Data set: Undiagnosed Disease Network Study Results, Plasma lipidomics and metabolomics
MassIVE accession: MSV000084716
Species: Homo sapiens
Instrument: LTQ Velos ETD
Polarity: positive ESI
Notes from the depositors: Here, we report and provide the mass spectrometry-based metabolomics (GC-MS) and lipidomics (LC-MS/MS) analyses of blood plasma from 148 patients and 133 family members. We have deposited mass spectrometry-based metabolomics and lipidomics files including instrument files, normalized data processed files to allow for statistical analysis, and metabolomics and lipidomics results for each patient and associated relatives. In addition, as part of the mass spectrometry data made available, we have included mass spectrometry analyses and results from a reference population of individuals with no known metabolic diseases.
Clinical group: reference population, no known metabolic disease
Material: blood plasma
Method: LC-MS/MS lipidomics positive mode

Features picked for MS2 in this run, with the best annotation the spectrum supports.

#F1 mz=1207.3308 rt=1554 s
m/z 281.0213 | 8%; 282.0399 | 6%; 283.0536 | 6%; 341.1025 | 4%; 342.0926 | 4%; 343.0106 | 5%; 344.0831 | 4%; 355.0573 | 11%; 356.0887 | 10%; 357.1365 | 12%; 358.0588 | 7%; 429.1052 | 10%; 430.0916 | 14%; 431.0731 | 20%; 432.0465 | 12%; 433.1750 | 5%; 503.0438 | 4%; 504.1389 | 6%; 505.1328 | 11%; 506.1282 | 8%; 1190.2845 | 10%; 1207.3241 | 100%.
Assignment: Unknown.

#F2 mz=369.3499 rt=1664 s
m/z 95.0851 | 5% C7H11+; 109.1009 | 6% C8H13+; 121.1010 | 3% C9H13+; 123.1165 | 3% C9H15+; 135.1166 | 10% C10H15+; 147.1167 | 14% C11H15+; 149.1323 | 5% C11H17+; 161.1323 | 13% C12H17+; 163.1480 | 3% C12H19+; 175.1478 | 6% C13H19+; 189.1635 | 4% C14H21+; 203.1791 | 4% C15H23+; 215.1792 | 5% C16H23+; 229.1946 | 3% C17H25+; 233.2260 | 4% C17H29+; 243.2103 | 6% C18H27+; 247.2415 | 3% C18H31+; 257.2260 | 5% C19H29+; 259.2416 | 5% C19H31+; 273.2572 | 3% C20H33+ (C7H12 lost); 287.2729 | 4% C21H35+ (C6H10 lost); 369.3510 | 100% precursor.
Assignment: The ion is C27H45+. Estimated probability 1.00.

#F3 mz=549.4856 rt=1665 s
m/z 93.0695 | 7% C7H9+; 95.0852 | 56% C7H11+; 97.1008 | 26% C7H13+; 107.0853 | 8% C8H11+; 109.1009 | 42% C8H13+; 111.1165 | 15% C8H15+; 121.1010 | 26% C9H13+; 123.1166 | 22% C9H15+; 135.1166 | 23% C10H15+; 137.1324 | 14% C10H17+; 139.1116 | 3% C9H15O+; 149.1324 | 11% C11H17+; 151.1479 | 5% C11H19+; 163.1479 | 4% C12H19+; 165.1637 | 3% C12H21+; 211.2054 | 14% C14H27O+; 219.2103 | 5% C16H27+; 237.2209 | 8% C16H29O+; 239.2364 | 5% C16H31O+; 247.2416 | 7% C18H31+; 265.2521 | 14% C18H33O+; 549.4869 | 100% precursor.
Assignment: The ion is C35H65O4+. Estimated probability 0.99.

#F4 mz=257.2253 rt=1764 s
m/z 93.0694 | 1% C7H9+; 95.0851 | 4% C7H11+; 105.0695 | 1% C8H9+; 107.0852 | 2% C8H11+; 109.1009 | 5% C8H13+; 119.0852 | 1% C9H11+; 121.1010 | 4% C9H13+; 123.1167 | 2% C9H15+; 133.1010 | 3% C10H13+; 135.1167 | 9% C10H15+; 147.1167 | 12% C11H15+; 149.1323 | 7% C11H17+; 159.1166 | 1% C12H15+ (C7H14 lost); 161.1323 | 13% C12H17+ (C7H12 lost); 163.1479 | 2% C12H19+ (C7H10 lost); 173.1321 | 1% C13H17+ (C6H12 lost); 175.1479 | 10% C13H19+ (C6H10 lost); 187.1478 | 3% C14H19+ (C5H10 lost); 189.1638 | 1% C14H21+ (C5H8 lost); 201.1635 | 6% C15H21+ (C4H8 lost); 215.1793 | 1% C16H23+ (C3H6 lost); 257.2260 | 100% precursor.
Assignment: The ion is C19H29+. Class: Steroids and steroid derivatives. Estimated probability 1.00.
